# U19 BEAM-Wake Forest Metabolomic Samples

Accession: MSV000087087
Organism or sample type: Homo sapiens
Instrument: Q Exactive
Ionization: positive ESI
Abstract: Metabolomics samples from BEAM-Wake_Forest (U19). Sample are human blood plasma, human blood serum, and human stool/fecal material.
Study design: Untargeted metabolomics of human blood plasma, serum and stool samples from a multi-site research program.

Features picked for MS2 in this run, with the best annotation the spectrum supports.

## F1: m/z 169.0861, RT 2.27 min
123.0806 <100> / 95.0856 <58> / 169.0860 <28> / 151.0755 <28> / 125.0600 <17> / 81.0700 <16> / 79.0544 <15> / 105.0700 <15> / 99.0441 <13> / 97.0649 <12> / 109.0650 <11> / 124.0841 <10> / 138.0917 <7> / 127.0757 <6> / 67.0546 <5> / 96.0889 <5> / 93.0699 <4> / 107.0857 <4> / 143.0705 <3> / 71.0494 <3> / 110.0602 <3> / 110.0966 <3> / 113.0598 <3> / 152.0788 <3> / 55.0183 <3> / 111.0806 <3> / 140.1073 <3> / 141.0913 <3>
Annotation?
Composition C9H13O3+; not identified further. Estimated probability 1.00.
Peak assignments: 169.0860: precursor | 151.0755: C9H11O2+ (loss of H2O) | 127.0757: C7H11O2+ (loss of C2H2O) | 125.0600: C7H9O2+ (loss of C2H4O) | 123.0806: C8H11O+ (loss of CH2O2) | 109.0650: C7H9O+ (loss of C2H4O2) | 105.0700: C8H9+ (loss of CH2O2 + H2O) | 99.0441: C5H7O2+ (loss of C4H6O) | 97.0649: C6H9O+ (loss of C3H4O2) | 95.0856: C7H11+ (loss of C2H2O3) | 93.0699: C7H9+ (loss of C2H4O3) | 81.0700: C6H9+ (loss of C3H4O3) | 79.0544: C6H7+ (loss of C3H6O3) | 67.0546: C5H7+

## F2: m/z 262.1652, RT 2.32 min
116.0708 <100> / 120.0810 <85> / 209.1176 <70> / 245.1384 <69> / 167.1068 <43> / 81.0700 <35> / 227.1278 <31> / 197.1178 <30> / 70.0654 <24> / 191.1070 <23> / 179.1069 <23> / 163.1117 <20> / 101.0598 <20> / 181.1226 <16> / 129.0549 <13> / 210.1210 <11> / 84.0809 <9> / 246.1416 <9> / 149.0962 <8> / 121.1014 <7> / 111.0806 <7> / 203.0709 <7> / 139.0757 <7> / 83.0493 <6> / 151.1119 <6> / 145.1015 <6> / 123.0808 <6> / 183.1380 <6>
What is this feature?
Composition C12H24NO5+; not identified further. Estimated probability 1.00.
Peak assignments: 245.1384: C12H21O5+ (loss of NH3) | 227.1278: C12H19O4+ (loss of H2O + NH3) | 209.1176: C12H17O3+ (loss of 2 H2O + NH3) | 197.1178: C11H17O3+ (loss of CH7NO2) | 191.1070: C12H15O2+ (loss of H9NO3) | 183.1380: C11H19O2+ (loss of CH5NO3) | 181.1226: C11H17O2+ (loss of CH7NO3) | 179.1069: C11H15O2+ (loss of CH9NO3) | 167.1068: C10H15O2+ (loss of C2H9NO3) | 163.1117: C11H15O+ (loss of CH9NO4) | 151.1119: C10H15O+ | 149.0962: C10H13O+ | 145.1015: C11H13+ | 139.0757: C8H11O2+ | 129.0549: C6H9O3+ | 123.0808: C8H11O+ | 121.1014: C9H13+ | 111.0806: C7H11O+ | 101.0598: C5H9O2+ | 83.0493: C5H7O+ | 81.0700: C6H9+

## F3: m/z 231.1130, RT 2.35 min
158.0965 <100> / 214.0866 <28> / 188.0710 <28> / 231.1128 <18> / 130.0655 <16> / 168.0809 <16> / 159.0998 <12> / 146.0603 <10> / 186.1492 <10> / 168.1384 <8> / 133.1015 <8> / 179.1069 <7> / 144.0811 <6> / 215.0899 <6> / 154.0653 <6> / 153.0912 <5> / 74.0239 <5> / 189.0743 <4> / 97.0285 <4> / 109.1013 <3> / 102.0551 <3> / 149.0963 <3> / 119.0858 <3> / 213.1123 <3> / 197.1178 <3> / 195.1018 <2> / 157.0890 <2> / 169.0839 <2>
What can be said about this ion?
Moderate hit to Tetrahydroharman-3-carboxylic acid, CC1NC(C(=O)O)Cc2c1[nH]c1ccccc21; C13H14N2O2 as [M+H]+. The formula is firmer than the structure. Compound class: Alkaloids and derivatives > Harmala alkaloids.
Peak assignments: 231.1128: precursor | 214.0866: C13H12NO2+ (loss of NH3) | 188.0710: C11H10NO2+ (loss of C2H5N) | 168.0809: C12H10N+ (loss of CH5NO2) | 158.0965: C11H12N+ (loss of C2H3NO2) | 154.0653: C11H8N+ (loss of C2H7NO2) | 146.0603: C9H8NO+ (loss of C4H7NO) | 144.0811: C10H10N+ (loss of C3H5NO2) | 130.0655: C9H8N+ | 102.0551: C4H8NO2+ | 74.0239: C2H4NO2+

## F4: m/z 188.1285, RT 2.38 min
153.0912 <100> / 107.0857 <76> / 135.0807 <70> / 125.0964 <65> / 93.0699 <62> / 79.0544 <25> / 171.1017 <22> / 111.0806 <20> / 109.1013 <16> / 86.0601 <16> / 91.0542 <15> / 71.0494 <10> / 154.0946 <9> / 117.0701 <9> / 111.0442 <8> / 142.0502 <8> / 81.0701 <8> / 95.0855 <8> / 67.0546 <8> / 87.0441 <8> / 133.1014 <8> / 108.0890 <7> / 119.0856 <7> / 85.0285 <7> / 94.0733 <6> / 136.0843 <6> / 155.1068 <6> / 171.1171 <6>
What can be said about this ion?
C9H18NO3+; most likely C9H14O3 as [M+NH4]+. No structure assigned. Estimated probability 0.89.
Peak assignments: 171.1017: C9H15O3+ (loss of NH3) | 153.0912: C9H13O2+ (loss of H2O + NH3) | 135.0807: C9H11O+ (loss of 2 H2O + NH3) | 125.0964: C8H13O+ (loss of CH5NO2) | 117.0701: C9H9+ (loss of H9NO3) | 111.0806: C7H11O+ (loss of C2H7NO2) | 111.0442: C6H7O2+ (loss of C3H11NO) | 109.1013: C8H13+ (loss of CH5NO3) | 107.0857: C8H11+ (loss of CH7NO3) | 95.0855: C7H11+ (loss of C2H7NO3) | 93.0699: C7H9+ (loss of C2H9NO3) | 91.0542: C7H7+ (loss of C2H11NO3) | 87.0441: C4H7O2+ | 85.0285: C4H5O2+ | 81.0701: C6H9+ | 79.0544: C6H7+ | 71.0494: C4H7O+ | 67.0546: C5H7+

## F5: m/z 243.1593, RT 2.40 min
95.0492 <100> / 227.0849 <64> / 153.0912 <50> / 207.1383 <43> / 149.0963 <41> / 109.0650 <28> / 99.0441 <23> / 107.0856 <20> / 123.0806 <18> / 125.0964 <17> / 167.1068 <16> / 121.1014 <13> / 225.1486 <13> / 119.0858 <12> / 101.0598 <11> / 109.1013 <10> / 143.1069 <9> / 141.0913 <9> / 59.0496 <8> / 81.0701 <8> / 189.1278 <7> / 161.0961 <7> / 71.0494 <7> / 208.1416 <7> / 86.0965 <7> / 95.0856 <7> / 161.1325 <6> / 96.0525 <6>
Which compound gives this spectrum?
C13H23O4+; most likely C13H22O4 as [M+H]+. No structure assigned. Estimated probability 0.92.
Peak assignments: 225.1486: C13H21O3+ (loss of H2O) | 207.1383: C13H19O2+ (loss of 2 H2O) | 189.1278: C13H17O+ (loss of 3 H2O) | 167.1068: C10H15O2+ (loss of C3H8O2) | 161.1325: C12H17+ (loss of CH6O4) | 161.0961: C11H13O+ (loss of C2H10O3) | 153.0912: C9H13O2+ (loss of C4H10O2) | 149.0963: C10H13O+ (loss of C3H10O3) | 143.1069: C8H15O2+ | 141.0913: C8H13O2+ | 125.0964: C8H13O+ | 123.0806: C8H11O+ | 121.1014: C9H13+ | 119.0858: C9H11+ | 109.1013: C8H13+ | 109.0650: C7H9O+ | 107.0856: C8H11+ | 101.0598: C5H9O2+ | 99.0441: C5H7O2+ | 95.0856: C7H11+ | 95.0492: C6H7O+ | 81.0701: C6H9+ | 71.0494: C4H7O+ | 59.0496: C3H7O+

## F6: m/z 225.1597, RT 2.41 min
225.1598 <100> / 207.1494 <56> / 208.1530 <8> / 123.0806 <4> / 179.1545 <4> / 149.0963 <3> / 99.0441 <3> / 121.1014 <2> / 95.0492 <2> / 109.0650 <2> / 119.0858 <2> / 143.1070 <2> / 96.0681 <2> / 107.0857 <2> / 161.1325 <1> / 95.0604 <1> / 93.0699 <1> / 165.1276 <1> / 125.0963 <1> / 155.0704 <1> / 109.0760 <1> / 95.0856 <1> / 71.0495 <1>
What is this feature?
C12H21N2O2+; most likely C12H20N2O2 as [M+H]+. No structure assigned. Estimated probability 0.92.
Possible structures for C12H20N2O2 [M+H]+ (probability): 8-(1-methylimidazol-2-yl)octanoic acid, Cn1ccnc1CCCCCCCC(=O)O (0.15) | not listed (0.85)
Peak assignments: 225.1598: precursor | 207.1494: C12H19N2O+ (loss of H2O) | 179.1545: C11H19N2+ (loss of CH2O2) | 149.0963: C10H13O+ (loss of C2H8N2O) | 123.0806: C8H11O+ | 121.1014: C9H13+ | 99.0441: C5H7O2+ | 95.0492: C6H7O+

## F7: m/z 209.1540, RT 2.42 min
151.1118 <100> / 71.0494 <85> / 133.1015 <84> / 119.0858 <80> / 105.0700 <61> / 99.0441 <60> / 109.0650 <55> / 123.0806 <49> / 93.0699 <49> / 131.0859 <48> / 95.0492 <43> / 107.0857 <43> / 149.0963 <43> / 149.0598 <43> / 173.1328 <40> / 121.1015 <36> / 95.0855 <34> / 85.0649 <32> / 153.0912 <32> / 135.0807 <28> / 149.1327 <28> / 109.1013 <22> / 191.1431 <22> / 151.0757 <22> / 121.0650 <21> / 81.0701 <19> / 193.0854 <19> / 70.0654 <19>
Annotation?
Precursor ion composition C13H21O2+; no structure assigned.
Peak assignments: 191.1431: C13H19O+ (loss of H2O) | 173.1328: C13H17+ (loss of 2 H2O) | 153.0912: C9H13O2+ (loss of C4H8) | 151.1118: C10H15O+ (loss of C3H6O) | 151.0757: C9H11O2+ (loss of C4H10) | 149.1327: C11H17+ (loss of C2H4O2) | 149.0963: C10H13O+ (loss of C3H8O) | 135.0807: C9H11O+ (loss of C4H10O) | 133.1015: C10H13+ (loss of C3H8O2) | 131.0859: C10H11+ (loss of C3H10O2) | 123.0806: C8H11O+ (loss of C5H10O) | 121.1015: C9H13+ (loss of C4H8O2) | 121.0650: C8H9O+ (loss of C5H12O) | 119.0858: C9H11+ (loss of C4H10O2) | 109.1013: C8H13+ | 109.0650: C7H9O+ | 107.0857: C8H11+ | 105.0700: C8H9+ | 99.0441: C5H7O2+ | 95.0855: C7H11+ | 95.0492: C6H7O+ | 93.0699: C7H9+ | 85.0649: C5H9O+ | 81.0701: C6H9+ | 71.0494: C4H7O+

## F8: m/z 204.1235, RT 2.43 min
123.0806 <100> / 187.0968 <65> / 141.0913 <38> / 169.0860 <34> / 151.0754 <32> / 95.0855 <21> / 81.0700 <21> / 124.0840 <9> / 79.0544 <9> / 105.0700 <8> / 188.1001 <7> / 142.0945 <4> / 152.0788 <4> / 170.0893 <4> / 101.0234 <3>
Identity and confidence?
C9H18NO4+; most likely C9H14O4 as [M+NH4]+. No structure assigned. Estimated probability 0.98.
Peak assignments: 187.0968: C9H15O4+ (loss of NH3) | 169.0860: C9H13O3+ (loss of H2O + NH3) | 151.0754: C9H11O2+ (loss of 2 H2O + NH3) | 141.0913: C8H13O2+ (loss of CH5NO2) | 123.0806: C8H11O+ (loss of CH7NO3) | 105.0700: C8H9+ (loss of CH9NO4) | 95.0855: C7H11+ | 81.0700: C6H9+ | 79.0544: C6H7+

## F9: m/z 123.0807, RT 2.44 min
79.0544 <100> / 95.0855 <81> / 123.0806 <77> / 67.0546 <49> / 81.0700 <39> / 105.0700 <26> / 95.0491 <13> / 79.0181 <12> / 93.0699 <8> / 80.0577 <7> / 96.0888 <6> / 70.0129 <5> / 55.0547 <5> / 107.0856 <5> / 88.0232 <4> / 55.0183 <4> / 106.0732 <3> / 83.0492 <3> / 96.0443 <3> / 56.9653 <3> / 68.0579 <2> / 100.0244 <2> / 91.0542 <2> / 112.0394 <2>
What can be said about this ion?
Composition C8H11O+; not identified further. Estimated probability 1.00.
Peak assignments: 123.0806: precursor | 105.0700: C8H9+ (loss of H2O) | 95.0855: C7H11+ (loss of CO) | 95.0491: C6H7O+ (loss of C2H4) | 93.0699: C7H9+ (loss of CH2O) | 81.0700: C6H9+ (loss of C2H2O) | 79.0544: C6H7+ (loss of C2H4O) | 79.0181: C5H3O+ (loss of C3H8) | 67.0546: C5H7+ (loss of C3H4O) | 55.0547: C4H7+ (loss of C4H4O) | 55.0183: C3H3O+ (loss of C5H8)

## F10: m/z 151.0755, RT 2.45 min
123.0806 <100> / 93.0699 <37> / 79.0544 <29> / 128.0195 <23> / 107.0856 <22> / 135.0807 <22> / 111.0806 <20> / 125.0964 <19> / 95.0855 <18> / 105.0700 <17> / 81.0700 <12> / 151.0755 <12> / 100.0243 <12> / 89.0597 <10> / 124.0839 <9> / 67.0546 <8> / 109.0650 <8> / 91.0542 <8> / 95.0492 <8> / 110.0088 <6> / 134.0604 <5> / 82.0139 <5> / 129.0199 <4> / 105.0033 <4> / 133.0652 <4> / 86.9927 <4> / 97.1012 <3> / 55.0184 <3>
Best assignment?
Composition C9H11O2+; not identified further. Estimated probability 1.00. Co-elutes with F7, which gives this ion as a fragment: possibly formed in the source.
Peak assignments: 151.0755: precursor | 123.0806: C8H11O+ (loss of CO) | 109.0650: C7H9O+ (loss of C2H2O) | 107.0856: C8H11+ (loss of CO2) | 105.0700: C8H9+ (loss of CH2O2) | 95.0855: C7H11+ (loss of C2O2) | 95.0492: C6H7O+ (loss of C3H4O) | 93.0699: C7H9+ (loss of C2H2O2) | 91.0542: C7H7+ (loss of C2H4O2) | 81.0700: C6H9+ (loss of C3H2O2) | 79.0544: C6H7+ (loss of C3H4O2) | 67.0546: C5H7+ (loss of C4H4O2)

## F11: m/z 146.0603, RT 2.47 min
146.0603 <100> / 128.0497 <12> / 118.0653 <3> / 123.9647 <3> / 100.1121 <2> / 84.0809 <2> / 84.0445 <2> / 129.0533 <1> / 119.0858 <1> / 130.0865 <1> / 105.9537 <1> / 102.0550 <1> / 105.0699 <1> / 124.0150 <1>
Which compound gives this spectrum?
Composition C9H8NO+; not identified further. Estimated probability 1.00.
Peak assignments: 146.0603: precursor | 128.0497: C9H6N+ (loss of H2O) | 118.0653: C8H8N+ (loss of CO)

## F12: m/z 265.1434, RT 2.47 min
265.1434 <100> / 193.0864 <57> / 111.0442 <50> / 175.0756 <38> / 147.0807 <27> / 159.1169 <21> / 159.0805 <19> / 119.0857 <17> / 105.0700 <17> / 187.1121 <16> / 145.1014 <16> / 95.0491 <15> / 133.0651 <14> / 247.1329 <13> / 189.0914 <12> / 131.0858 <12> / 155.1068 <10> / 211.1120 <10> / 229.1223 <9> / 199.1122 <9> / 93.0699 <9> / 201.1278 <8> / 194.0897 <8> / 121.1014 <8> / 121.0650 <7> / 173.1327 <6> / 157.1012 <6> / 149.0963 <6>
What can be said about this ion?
Composition C15H21O4+; not identified further. Possibly formed in the source. Estimated probability 1.00.
Peak assignments: 265.1434: precursor | 247.1329: C15H19O3+ (loss of H2O) | 229.1223: C15H17O2+ (loss of 2 H2O) | 211.1120: C15H15O+ (loss of 3 H2O) | 201.1278: C14H17O+ (loss of CH2O2 + H2O) | 199.1122: C14H15O+ (loss of CH6O3) | 193.0864: C11H13O3+ (loss of C4H8O) | 189.0914: C12H13O2+ (loss of C3H8O2) | 187.1121: C13H15O+ (loss of C2H6O3) | 175.0756: C11H11O2+ (loss of C4H10O2) | 173.1327: C13H17+ (loss of C2H4O4) | 159.1169: C12H15+ | 159.0805: C11H11O+ | 157.1012: C12H13+ | 155.1068: C9H15O2+ | 149.0963: C10H13O+ | 147.0807: C10H11O+ | 145.1014: C11H13+ | 133.0651: C9H9O+ | 131.0858: C10H11+ | 121.1014: C9H13+ | 121.0650: C8H9O+ | 119.0857: C9H11+ | 111.0442: C6H7O2+ | 105.0700: C8H9+ | 95.0491: C6H7O+ | 93.0699: C7H9+

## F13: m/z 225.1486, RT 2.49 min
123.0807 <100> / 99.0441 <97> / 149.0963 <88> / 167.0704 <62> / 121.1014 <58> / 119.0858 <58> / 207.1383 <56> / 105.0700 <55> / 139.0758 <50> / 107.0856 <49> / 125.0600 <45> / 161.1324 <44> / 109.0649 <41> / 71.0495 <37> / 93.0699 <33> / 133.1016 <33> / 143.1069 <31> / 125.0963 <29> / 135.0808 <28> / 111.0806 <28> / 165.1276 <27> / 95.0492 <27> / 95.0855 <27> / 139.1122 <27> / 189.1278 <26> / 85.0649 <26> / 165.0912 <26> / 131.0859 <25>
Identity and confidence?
Composition C13H21O3+; not identified further. Estimated probability 1.00.
Peak assignments: 207.1383: C13H19O2+ (loss of H2O) | 189.1278: C13H17O+ (loss of 2 H2O) | 167.0704: C9H11O3+ (loss of C4H10) | 165.1276: C11H17O+ (loss of C2H4O2) | 165.0912: C10H13O2+ (loss of C3H8O) | 161.1324: C12H17+ (loss of CH2O2 + H2O) | 149.0963: C10H13O+ (loss of C3H8O2) | 143.1069: C8H15O2+ (loss of C5H6O) | 139.1122: C9H15O+ (loss of C4H6O2) | 139.0758: C8H11O2+ (loss of C5H10O) | 135.0808: C9H11O+ (loss of C4H10O2) | 133.1016: C10H13+ (loss of C3H8O3) | 131.0859: C10H11+ (loss of C3H10O3) | 125.0963: C8H13O+ | 125.0600: C7H9O2+ | 123.0807: C8H11O+ | 121.1014: C9H13+ | 119.0858: C9H11+ | 111.0806: C7H11O+ | 109.0649: C7H9O+ | 107.0856: C8H11+ | 105.0700: C8H9+ | 99.0441: C5H7O2+ | 95.0855: C7H11+ | 95.0492: C6H7O+ | 93.0699: C7H9+ | 85.0649: C5H9O+ | 71.0495: C4H7O+

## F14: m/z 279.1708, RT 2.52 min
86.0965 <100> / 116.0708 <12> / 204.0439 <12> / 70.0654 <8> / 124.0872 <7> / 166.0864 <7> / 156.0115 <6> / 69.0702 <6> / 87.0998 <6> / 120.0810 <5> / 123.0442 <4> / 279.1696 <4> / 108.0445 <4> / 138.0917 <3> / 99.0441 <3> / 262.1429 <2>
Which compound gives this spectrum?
C15H23N2O3+; most likely C15H22N2O3 as [M+H]+. No structure assigned. Class: Carboxylic acids and derivatives. Estimated probability 0.94.
Possible structures for C15H22N2O3 [M+H]+ (probability): H-Ile-Phe, CCC(C)C(N)C(=O)NC(Cc1ccccc1)C(=O)O (0.16) | H-Leu-Phe-OH, CC(C)CC(N)C(=O)NC(Cc1ccccc1)C(=O)O (0.12) | not listed (0.72)
Peak assignments: 279.1696: precursor | 166.0864: C9H12NO2+ | 123.0442: C7H7O2+ | 120.0810: C8H10N+ | 116.0708: C5H10NO2+ | 86.0965: C5H12N+ | 70.0654: C4H8N+ | 69.0702: C5H9+

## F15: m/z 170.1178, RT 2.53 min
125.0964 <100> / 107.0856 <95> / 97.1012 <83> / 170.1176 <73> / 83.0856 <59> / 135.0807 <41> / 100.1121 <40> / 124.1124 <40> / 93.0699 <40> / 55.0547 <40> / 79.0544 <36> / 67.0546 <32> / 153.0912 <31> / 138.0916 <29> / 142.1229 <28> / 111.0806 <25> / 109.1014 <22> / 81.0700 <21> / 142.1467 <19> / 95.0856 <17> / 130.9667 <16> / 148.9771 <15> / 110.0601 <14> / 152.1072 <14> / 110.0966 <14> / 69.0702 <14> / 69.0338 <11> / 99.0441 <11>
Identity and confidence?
Composition C9H16NO2+; not identified further. Estimated probability 1.00.
Peak assignments: 170.1176: precursor | 153.0912: C9H13O2+ (loss of NH3) | 152.1072: C9H14NO+ (loss of H2O) | 142.1229: C8H16NO+ (loss of CO) | 138.0916: C8H12NO+ (loss of CH4O) | 135.0807: C9H11O+ (loss of H2O + NH3) | 125.0964: C8H13O+ (loss of CH3NO) | 124.1124: C8H14N+ (loss of CH2O2) | 111.0806: C7H11O+ (loss of C2H5NO) | 110.0966: C7H12N+ (loss of C2H4O2) | 110.0601: C6H8NO+ (loss of C3H8O) | 109.1014: C8H13+ (loss of CH3NO2) | 107.0856: C8H11+ (loss of CH5NO2) | 100.1121: C6H14N+ (loss of C3H2O2) | 99.0441: C5H7O2+ (loss of C4H9N) | 97.1012: C7H13+ (loss of C2H3NO2) | 95.0856: C7H11+ (loss of C2H5NO2) | 93.0699: C7H9+ (loss of C2H7NO2) | 83.0856: C6H11+ (loss of C3H5NO2) | 81.0700: C6H9+ (loss of C3H7NO2) | 79.0544: C6H7+ (loss of C3H9NO2) | 69.0702: C5H9+ | 69.0338: C4H5O+ | 67.0546: C5H7+ | 55.0547: C4H7+

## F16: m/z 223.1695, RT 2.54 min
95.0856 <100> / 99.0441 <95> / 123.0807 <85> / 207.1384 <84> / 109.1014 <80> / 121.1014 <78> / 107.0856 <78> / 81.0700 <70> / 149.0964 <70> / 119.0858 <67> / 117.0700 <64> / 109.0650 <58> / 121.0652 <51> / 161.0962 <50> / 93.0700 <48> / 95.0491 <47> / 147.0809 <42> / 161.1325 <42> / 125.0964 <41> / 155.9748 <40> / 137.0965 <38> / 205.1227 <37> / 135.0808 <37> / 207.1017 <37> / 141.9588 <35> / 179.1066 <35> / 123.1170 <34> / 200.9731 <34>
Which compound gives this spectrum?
Composition C14H23O2+; not identified further. Estimated probability 1.00.
Peak assignments: 207.1384: C13H19O2+ (loss of CH4) | 179.1066: C11H15O2+ (loss of C3H8) | 161.1325: C12H17+ (loss of C2H6O2) | 161.0962: C11H13O+ (loss of C3H10O) | 149.0964: C10H13O+ (loss of C4H10O) | 137.0965: C9H13O+ (loss of C5H10O) | 135.0808: C9H11O+ (loss of C5H12O) | 125.0964: C8H13O+ (loss of C6H10O) | 123.1170: C9H15+ | 123.0807: C8H11O+ | 121.1014: C9H13+ | 121.0652: C8H9O+ | 119.0858: C9H11+ | 117.0700: C9H9+ | 109.1014: C8H13+ | 109.0650: C7H9O+ | 107.0856: C8H11+ | 99.0441: C5H7O2+ | 95.0856: C7H11+ | 95.0491: C6H7O+ | 93.0700: C7H9+ | 81.0700: C6H9+

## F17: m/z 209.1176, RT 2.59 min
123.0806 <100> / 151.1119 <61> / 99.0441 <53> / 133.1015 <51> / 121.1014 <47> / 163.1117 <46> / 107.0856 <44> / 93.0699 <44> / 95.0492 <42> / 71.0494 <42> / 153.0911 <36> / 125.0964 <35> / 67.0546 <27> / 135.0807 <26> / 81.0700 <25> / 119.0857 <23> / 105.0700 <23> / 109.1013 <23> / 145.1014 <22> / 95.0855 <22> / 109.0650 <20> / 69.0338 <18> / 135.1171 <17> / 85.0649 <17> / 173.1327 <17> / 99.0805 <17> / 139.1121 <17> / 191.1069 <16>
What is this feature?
Composition C12H17O3+; not identified further. Possibly formed in the source. Estimated probability 0.99.
Peak assignments: 191.1069: C12H15O2+ (loss of H2O) | 163.1117: C11H15O+ (loss of CH2O2) | 153.0911: C9H13O2+ (loss of C3H4O) | 151.1119: C10H15O+ (loss of C2H2O2) | 145.1014: C11H13+ (loss of CH2O2 + H2O) | 139.1121: C9H15O+ (loss of C3H2O2) | 135.1171: C10H15+ (loss of C2H2O3) | 135.0807: C9H11O+ (loss of C3H6O2) | 133.1015: C10H13+ (loss of C2H4O3) | 125.0964: C8H13O+ (loss of C4H4O2) | 123.0806: C8H11O+ (loss of C4H6O2) | 121.1014: C9H13+ (loss of C3H4O3) | 119.0857: C9H11+ (loss of C3H6O3) | 109.1013: C8H13+ | 109.0650: C7H9O+ | 107.0856: C8H11+ | 105.0700: C8H9+ | 99.0805: C6H11O+ | 99.0441: C5H7O2+ | 95.0855: C7H11+ | 95.0492: C6H7O+ | 93.0699: C7H9+ | 85.0649: C5H9O+ | 81.0700: C6H9+ | 71.0494: C4H7O+ | 69.0338: C4H5O+ | 67.0546: C5H7+

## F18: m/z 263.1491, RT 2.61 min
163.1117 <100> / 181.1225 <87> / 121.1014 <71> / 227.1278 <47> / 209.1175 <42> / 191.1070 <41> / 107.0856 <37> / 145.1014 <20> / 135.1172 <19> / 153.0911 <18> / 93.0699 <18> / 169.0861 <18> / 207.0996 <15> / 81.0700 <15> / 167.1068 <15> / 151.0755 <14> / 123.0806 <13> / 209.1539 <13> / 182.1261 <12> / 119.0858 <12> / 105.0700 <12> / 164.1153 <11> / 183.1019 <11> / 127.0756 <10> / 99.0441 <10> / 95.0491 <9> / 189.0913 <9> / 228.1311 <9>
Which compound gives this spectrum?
C12H23O6+; most likely C12H22O6 as [M+H]+. No structure assigned. Estimated probability 0.99.
Peak assignments: 227.1278: C12H19O4+ (loss of 2 H2O) | 209.1175: C12H17O3+ (loss of 3 H2O) | 191.1070: C12H15O2+ (loss of H8O4) | 183.1019: C10H15O3+ (loss of C2H8O3) | 181.1225: C11H17O2+ (loss of CH6O4) | 169.0861: C9H13O3+ (loss of C3H10O3) | 167.1068: C10H15O2+ (loss of C2H8O4) | 163.1117: C11H15O+ | 153.0911: C9H13O2+ | 151.0755: C9H11O2+ | 145.1014: C11H13+ | 135.1172: C10H15+ | 127.0756: C7H11O2+ | 123.0806: C8H11O+ | 121.1014: C9H13+ | 119.0858: C9H11+ | 107.0856: C8H11+ | 105.0700: C8H9+ | 99.0441: C5H7O2+ | 95.0491: C6H7O+ | 93.0699: C7H9+ | 81.0700: C6H9+

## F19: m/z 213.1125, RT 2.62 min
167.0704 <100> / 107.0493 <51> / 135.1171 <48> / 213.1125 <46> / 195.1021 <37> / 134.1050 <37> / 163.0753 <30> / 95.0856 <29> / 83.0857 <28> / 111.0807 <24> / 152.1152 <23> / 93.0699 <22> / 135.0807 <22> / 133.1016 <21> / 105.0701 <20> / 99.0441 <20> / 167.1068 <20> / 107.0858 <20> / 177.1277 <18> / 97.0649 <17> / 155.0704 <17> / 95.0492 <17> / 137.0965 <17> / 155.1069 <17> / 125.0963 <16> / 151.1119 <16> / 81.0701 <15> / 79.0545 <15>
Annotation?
Formula only (level 4): ion C11H17O4+; adduct uncertain.
Peak assignments: 213.1125: precursor | 195.1021: C11H15O3+ (loss of H2O) | 167.1068: C10H15O2+ (loss of CH2O2) | 167.0704: C9H11O3+ (loss of C2H6O) | 163.0753: C10H11O2+ (loss of CH6O2) | 155.1069: C9H15O2+ (loss of C2H2O2) | 155.0704: C8H11O3+ (loss of C3H6O) | 151.1119: C10H15O+ (loss of CH2O3) | 137.0965: C9H13O+ (loss of C2H4O3) | 135.1171: C10H15+ (loss of CH2O4) | 135.0807: C9H11O+ (loss of C2H6O3) | 133.1016: C10H13+ (loss of CH4O4) | 125.0963: C8H13O+ (loss of C3H4O3) | 111.0807: C7H11O+ | 107.0858: C8H11+ | 107.0493: C7H7O+ | 105.0701: C8H9+ | 99.0441: C5H7O2+ | 97.0649: C6H9O+ | 95.0856: C7H11+ | 95.0492: C6H7O+ | 93.0699: C7H9+ | 83.0857: C6H11+ | 81.0701: C6H9+ | 79.0545: C6H7+

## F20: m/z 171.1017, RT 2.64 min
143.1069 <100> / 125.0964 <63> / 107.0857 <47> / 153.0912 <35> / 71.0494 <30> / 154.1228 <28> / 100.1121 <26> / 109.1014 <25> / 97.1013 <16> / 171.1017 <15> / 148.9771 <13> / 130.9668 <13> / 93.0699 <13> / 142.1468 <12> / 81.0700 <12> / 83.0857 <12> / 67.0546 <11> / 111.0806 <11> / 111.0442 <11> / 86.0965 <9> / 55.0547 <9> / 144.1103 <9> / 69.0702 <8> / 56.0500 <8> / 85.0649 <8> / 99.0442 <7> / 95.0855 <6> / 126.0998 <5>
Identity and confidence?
Composition C9H15O3+; not identified further. Estimated probability 1.00.
Peak assignments: 171.1017: precursor | 153.0912: C9H13O2+ (loss of H2O) | 143.1069: C8H15O2+ (loss of CO) | 125.0964: C8H13O+ (loss of CH2O2) | 111.0806: C7H11O+ (loss of C2H4O2) | 111.0442: C6H7O2+ (loss of C3H8O) | 109.1014: C8H13+ (loss of CH2O3) | 107.0857: C8H11+ (loss of CH2O2 + H2O) | 99.0442: C5H7O2+ (loss of C4H8O) | 97.1013: C7H13+ (loss of C2H2O3) | 95.0855: C7H11+ (loss of C2H4O3) | 93.0699: C7H9+ (loss of C2H6O3) | 85.0649: C5H9O+ (loss of C4H6O2) | 83.0857: C6H11+ (loss of C3H4O3) | 81.0700: C6H9+ (loss of C3H6O3) | 71.0494: C4H7O+ | 69.0702: C5H9+ | 67.0546: C5H7+ | 55.0547: C4H7+

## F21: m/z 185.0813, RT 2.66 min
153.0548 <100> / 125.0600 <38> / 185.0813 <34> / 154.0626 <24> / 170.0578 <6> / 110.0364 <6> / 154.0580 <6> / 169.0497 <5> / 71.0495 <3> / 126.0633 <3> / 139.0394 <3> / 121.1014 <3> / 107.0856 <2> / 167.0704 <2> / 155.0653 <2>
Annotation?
C9H13O4+; most likely C9H12O4 as [M+H]+. No structure assigned. Estimated probability 0.96.
Possible structures for C9H12O4 [M+H]+ (probability): 3,4,5-Trimethoxyphenol, COc1cc(O)cc(OC)c1OC (0.27) | 2,4,5-trimethoxyphenol, COc1cc(OC)c(OC)cc1O (0.14) | 2,4,6-Trimethoxyphenol, COc1cc(OC)c(O)c(OC)c1 (0.03) | not listed (0.56)
Peak assignments: 185.0813: precursor | 169.0497: C8H9O4+ (loss of CH4) | 154.0626: C8H10O3+• | 153.0548: C8H9O3+ (loss of CH4O) | 125.0600: C7H9O2+ (loss of C2H4O2)

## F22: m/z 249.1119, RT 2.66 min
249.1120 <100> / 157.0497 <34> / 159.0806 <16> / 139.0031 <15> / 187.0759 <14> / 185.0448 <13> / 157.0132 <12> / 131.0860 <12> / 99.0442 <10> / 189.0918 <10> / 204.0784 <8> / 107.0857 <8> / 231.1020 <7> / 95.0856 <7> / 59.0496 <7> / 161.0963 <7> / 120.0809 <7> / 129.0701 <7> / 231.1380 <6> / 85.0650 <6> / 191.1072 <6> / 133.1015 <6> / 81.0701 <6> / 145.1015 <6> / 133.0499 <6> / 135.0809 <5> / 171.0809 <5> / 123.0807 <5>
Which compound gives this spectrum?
The ion is best explained as C14H17O4+.
Peak assignments: 249.1120: precursor | 231.1020: C14H15O3+ (loss of H2O) | 204.0784: C12H12O3+• | 191.1072: C12H15O2+ (loss of C2H2O2) | 189.0918: C12H13O2+ (loss of C2H4O2) | 187.0759: C12H11O2+ (loss of C2H6O2) | 171.0809: C12H11O+ (loss of C2H6O3) | 161.0963: C11H13O+ (loss of C3H4O3) | 159.0806: C11H11O+ (loss of C3H6O3) | 157.0497: C7H9O4+ (loss of C7H8) | 145.1015: C11H13+ | 135.0809: C9H11O+ | 133.1015: C10H13+ | 133.0499: C5H9O4+ | 131.0860: C10H11+ | 129.0701: C10H9+ | 123.0807: C8H11O+ | 107.0857: C8H11+ | 99.0442: C5H7O2+ | 95.0856: C7H11+ | 85.0650: C5H9O+ | 81.0701: C6H9+ | 59.0496: C3H7O+
